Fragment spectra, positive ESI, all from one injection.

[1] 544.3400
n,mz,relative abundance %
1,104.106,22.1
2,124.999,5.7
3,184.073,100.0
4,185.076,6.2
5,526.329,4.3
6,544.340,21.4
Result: Level 3: LPC 20:4 | C28H50NO7P | [M+H]+. The chain is known only by its carbons and double bonds. Retention 6.8 min.
Annotated peaks: m/z 544.340 C28H51NO7P+ (precursor); m/z 526.329 C28H49NO6P+ loss of H2O; m/z 184.073 C5H15NO4P+; m/z 124.999 C2H6O4P+; m/z 104.106 C5H14NO+

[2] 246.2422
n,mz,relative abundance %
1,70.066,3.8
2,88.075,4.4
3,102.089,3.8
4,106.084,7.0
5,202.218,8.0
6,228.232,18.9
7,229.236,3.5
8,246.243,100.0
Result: The ion is C14H32NO2+. Likely class: Fatty Acyls. Estimated probability 1.00. Retention 5.0 min.
Annotated peaks: m/z 246.243 C14H32NO2+ (precursor); m/z 228.232 C14H30NO+ loss of H2O

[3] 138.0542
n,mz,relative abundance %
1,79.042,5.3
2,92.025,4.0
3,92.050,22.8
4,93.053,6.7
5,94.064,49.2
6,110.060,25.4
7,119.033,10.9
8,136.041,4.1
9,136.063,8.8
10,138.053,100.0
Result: The ion is C7H8NO2+. Estimated probability 1.00. Retention 0.3 min.
Annotated peaks: m/z 138.053 C7H8NO2+ (precursor); m/z 110.060 C6H8NO+ loss of CO; m/z 94.064 C6H8N+ loss of CO2; m/z 92.050 C6H6N+ loss of CH2O2

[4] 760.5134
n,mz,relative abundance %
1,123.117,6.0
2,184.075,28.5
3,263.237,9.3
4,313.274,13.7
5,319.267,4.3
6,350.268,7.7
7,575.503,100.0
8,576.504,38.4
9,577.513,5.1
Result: phosphatidylserine; PS 34:2; C40H74NO10P; [M+H]+. Sum composition; the individual chains are not resolved. Retention 7.9 min.
Annotated peaks: m/z 577.513 C37H69O4+ loss of C3H6NO6P; m/z 575.503 C37H67O4+ loss of C3H8NO6P; m/z 350.268 C21H36NO3+; m/z 313.274 C19H37O3+; m/z 263.237 C18H31O+; m/z 123.117 C9H15+

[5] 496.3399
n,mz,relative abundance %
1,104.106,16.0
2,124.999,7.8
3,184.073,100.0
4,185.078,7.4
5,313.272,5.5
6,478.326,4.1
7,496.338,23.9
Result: Fragments are those of a lysophosphatidylcholine. Mass fits LPC 16:0, C24H50NO7P, as [M+H]+. Branching and the place of the chain on the backbone are not determined. Retention 7.0 min.
Annotated peaks: m/z 496.338 C24H51NO7P+ (precursor); m/z 478.326 C24H49NO6P+ loss of H2O; m/z 313.272 C19H37O3+ loss of C5H14NO4P; m/z 184.073 C5H15NO4P+; m/z 124.999 C2H6O4P+; m/z 104.106 C5H14NO+

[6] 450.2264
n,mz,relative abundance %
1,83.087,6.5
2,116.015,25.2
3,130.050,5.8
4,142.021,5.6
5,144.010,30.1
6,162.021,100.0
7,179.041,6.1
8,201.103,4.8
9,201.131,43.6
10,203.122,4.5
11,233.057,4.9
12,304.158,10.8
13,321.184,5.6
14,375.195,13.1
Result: Ion C19H36N3O7S+, likely [M+H]+ of C19H35N3O7S; structure open. Likely class: Carboxylic acids and derivatives. Estimated probability 0.98. Retention 4.3 min.
Annotated peaks: m/z 375.195 C17H31N2O5S+ loss of C2H5NO2; m/z 321.184 C14H29N2O4S+ loss of C5H7NO3; m/z 304.158 C14H26NO4S+ loss of C5H10N2O3; m/z 201.131 C11H21OS+; m/z 162.021 C5H8NO3S+; m/z 144.010 C5H6NO2S+; m/z 130.050 C5H8NO3+; m/z 116.015 C4H6NOS+
Structure candidates for C19H35N3O7S [M+H]+, most likely first: 0.09 CCCCCCC(CCO)SCC(NC(=O)CCC(N)C(=O)O)C(=O)NCC(=O)O (in silico); 0.08 NC(CCC(=O)NC(CSCCCCCCCCCO)C(=O)NCC(=O)O)C(=O)O (in silico); 0.83 not listed

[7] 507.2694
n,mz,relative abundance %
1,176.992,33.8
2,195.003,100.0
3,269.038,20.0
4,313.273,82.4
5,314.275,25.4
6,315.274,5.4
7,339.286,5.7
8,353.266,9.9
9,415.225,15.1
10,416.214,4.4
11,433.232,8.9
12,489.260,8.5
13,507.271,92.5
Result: Lipid LPG 16:0 (C22H45O9P, [M+Na]+); chains and positions are not fixed. Estimated probability 0.91. Retention 7.1 min.
Annotated peaks: m/z 507.271 C22H45NaO9P+ (precursor); m/z 489.260 C22H43NaO8P+ loss of H2O; m/z 313.273 C19H37O3+ loss of C3H8NaO6P; m/z 176.992 C3H7NaO5P+

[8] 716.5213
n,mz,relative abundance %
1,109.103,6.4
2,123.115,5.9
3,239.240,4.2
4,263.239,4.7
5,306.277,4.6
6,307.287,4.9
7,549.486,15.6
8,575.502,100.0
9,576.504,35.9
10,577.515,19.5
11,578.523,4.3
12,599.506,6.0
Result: Lipid: PE 34:2 (C39H74NO8P, [M+H]+). Retention 9.4 min.
Annotated peaks: m/z 577.515 C37H69O4+ loss of C2H6NO4P; m/z 575.502 C37H67O4+ loss of C2H8NO4P; m/z 549.486 C35H65O4+ loss of C4H10NO4P; m/z 306.277 C20H36NO+

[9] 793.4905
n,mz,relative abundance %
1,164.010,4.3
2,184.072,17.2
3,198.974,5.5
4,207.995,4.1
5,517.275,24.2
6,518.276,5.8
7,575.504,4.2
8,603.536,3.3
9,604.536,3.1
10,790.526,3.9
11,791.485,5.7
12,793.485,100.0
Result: No confident match or formula. Retention 9.7 min.

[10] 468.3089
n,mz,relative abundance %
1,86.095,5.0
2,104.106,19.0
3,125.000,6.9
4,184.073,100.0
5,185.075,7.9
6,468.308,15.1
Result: lysophosphatidylcholine; LPC 14:0; C22H46NO7P; [M+H]+. Branching and the place of the chain on the backbone are not determined. Retention 6.4 min.
Annotated peaks: m/z 468.308 C22H47NO7P+ (precursor); m/z 184.073 C5H15NO4P+; m/z 125.000 C2H6O4P+; m/z 104.106 C5H14NO+; m/z 86.095 C5H12N+

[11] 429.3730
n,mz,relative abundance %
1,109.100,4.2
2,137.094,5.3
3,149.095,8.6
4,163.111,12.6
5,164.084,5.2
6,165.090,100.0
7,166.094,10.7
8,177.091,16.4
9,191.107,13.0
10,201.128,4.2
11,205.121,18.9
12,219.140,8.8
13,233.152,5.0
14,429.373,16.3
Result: The ion is C29H49O2+. Estimated probability 0.99. Retention 10.3 min.
Annotated peaks: m/z 429.373 C29H49O2+ (precursor); m/z 233.152 C15H21O2+ loss of C14H28; m/z 205.121 C13H17O2+; m/z 201.128 C14H17O+; m/z 191.107 C12H15O2+; m/z 177.091 C11H13O2+; m/z 165.090 C10H13O2+; m/z 163.111 C11H15O+; m/z 149.095 C10H13O+; m/z 137.094 C9H13O+; m/z 109.100 C8H13+
Structure candidates, most likely first: 0.12 Cc1c(C)c2c(c(C)c1O)C=CC(C)(CCCC(C)CCCC(C)CCCC(C)C)O2 as [M+H]+; 0.09 Tocopherylquinone, CC1=C(C)C(=O)C(CCC(C)(O)CCCC(C)CCCC(C)CCCC(C)C)=C(C)C1=O as [M+H-H2O]+; 0.04 Cc1c(C)c2c(c(C)c1O)CCC(C)(CCCC(C)CCCC(C)CCCC(C)(C)O)O2 as [M+H-H2O]+; 0.03 13-hydroxy-alpha-tocopherol, Cc1c(C)c2c(c(C)c1O)CCC(C)(CCCC(C)CCCC(C)CCCC(C)CO)O2 as [M+H-H2O]+; 0.72 not listed

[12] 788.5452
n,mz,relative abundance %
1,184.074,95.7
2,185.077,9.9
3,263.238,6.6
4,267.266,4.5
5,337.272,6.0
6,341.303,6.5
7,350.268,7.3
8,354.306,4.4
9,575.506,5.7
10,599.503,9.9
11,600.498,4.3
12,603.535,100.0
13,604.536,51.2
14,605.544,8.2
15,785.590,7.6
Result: [M+H]+ of PS 36:2, C42H78NO10P (rule-based lipid annotation). Retention 10.2 min.
Annotated peaks: m/z 604.536 C35H75NO4P+ loss of C7H4O6; m/z 603.535 C39H71O4+ loss of C3H8NO6P; m/z 600.498 C38H66NO4+ loss of C4H13O6P; m/z 599.503 C39H67O4+ loss of C3H12NO6P; m/z 350.268 C21H36NO3+; m/z 341.303 C21H41O3+; m/z 337.272 C21H37O3+; m/z 267.266 C18H35O+; m/z 263.238 C18H31O+

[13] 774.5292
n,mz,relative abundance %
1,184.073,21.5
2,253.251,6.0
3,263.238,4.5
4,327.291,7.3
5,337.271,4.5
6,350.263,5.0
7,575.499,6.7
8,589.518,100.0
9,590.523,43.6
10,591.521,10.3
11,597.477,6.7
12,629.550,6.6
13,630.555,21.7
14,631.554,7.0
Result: Fragments are those of a phosphatidylserine. Mass fits PS 35:2, C41H76NO10P, as [M+H]+. Retention 9.3 min.
Annotated peaks: m/z 589.518 C38H69O4+ loss of C3H8NO6P; m/z 575.499 C37H67O4+ loss of C4H10NO6P; m/z 337.271 C21H37O3+; m/z 253.251 C17H33O+

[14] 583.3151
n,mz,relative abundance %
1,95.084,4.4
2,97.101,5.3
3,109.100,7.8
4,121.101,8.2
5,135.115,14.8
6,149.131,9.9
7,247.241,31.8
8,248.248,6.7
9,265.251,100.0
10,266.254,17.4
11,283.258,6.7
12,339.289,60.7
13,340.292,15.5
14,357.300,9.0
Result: Ion C27H51O11S+, likely [M+H]+ of C27H50O11S; structure open. Likely class: Glycerolipids. Estimated probability 0.93. Retention 7.1 min.
Annotated peaks: m/z 357.300 C21H41O4+; m/z 339.289 C21H39O3+; m/z 265.251 C18H33O+; m/z 247.241 C18H31+; m/z 149.131 C11H17+; m/z 135.115 C10H15+; m/z 121.101 C9H13+; m/z 109.100 C8H13+; m/z 97.101 C7H13+; m/z 95.084 C7H11+

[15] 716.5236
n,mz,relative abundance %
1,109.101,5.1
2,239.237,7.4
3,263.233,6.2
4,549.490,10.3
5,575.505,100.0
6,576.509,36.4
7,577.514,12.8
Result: phosphatidylethanolamine; PE 34:2; C39H74NO8P; [M+H]+. Retention 9.5 min.
Annotated peaks: m/z 575.505 C37H67O4+ loss of C2H8NO4P; m/z 239.237 C16H31O+; m/z 109.101 C8H13+

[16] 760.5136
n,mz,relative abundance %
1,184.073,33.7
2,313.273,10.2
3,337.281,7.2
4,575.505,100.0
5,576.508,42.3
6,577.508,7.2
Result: PS 34:2, C40H74NO10P, [M+H]+; phosphatidylserine by its class-specific fragments. Sum composition; the individual chains are not resolved. Retention 7.9 min.
Annotated peaks: m/z 575.505 C37H67O4+ loss of C3H8NO6P; m/z 313.273 C19H37O3+

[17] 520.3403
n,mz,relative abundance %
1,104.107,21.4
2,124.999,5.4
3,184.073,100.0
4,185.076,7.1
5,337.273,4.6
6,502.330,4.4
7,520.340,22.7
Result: LPC 18:2, C26H50NO7P, [M+H]+; lysophosphatidylcholine by its class-specific fragments. Retention 6.8 min.
Annotated peaks: m/z 520.340 C26H51NO7P+ (precursor); m/z 502.330 C26H49NO6P+ loss of H2O; m/z 337.273 C21H37O3+ loss of C5H14NO4P; m/z 184.073 C5H15NO4P+; m/z 124.999 C2H6O4P+; m/z 104.107 C5H14NO+

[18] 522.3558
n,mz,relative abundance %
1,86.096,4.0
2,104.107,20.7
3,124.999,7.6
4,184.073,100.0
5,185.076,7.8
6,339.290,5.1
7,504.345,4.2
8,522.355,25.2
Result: Lipid: LPC 18:1 (C26H52NO7P, [M+H]+). Double-bond position and branching are not determined. Retention 7.2 min.
Annotated peaks: m/z 522.355 C26H53NO7P+ (precursor); m/z 504.345 C26H51NO6P+ loss of H2O; m/z 184.073 C5H15NO4P+; m/z 124.999 C2H6O4P+; m/z 104.107 C5H14NO+; m/z 86.096 C5H12N+

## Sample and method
Source given for the study: food metagenome
Mass spectrometer: maXis
Preparation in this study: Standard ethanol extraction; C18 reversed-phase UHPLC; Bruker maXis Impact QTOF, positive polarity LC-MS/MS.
Extract: ethanol
Method: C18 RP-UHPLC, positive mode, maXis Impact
Material: 17 kombu dried kelp
Dataset: GFOP - Food - Plate20 fruit/veg
Keywords: Global FoodOmics, GFOP, food, fruit, vegetable, metabolome
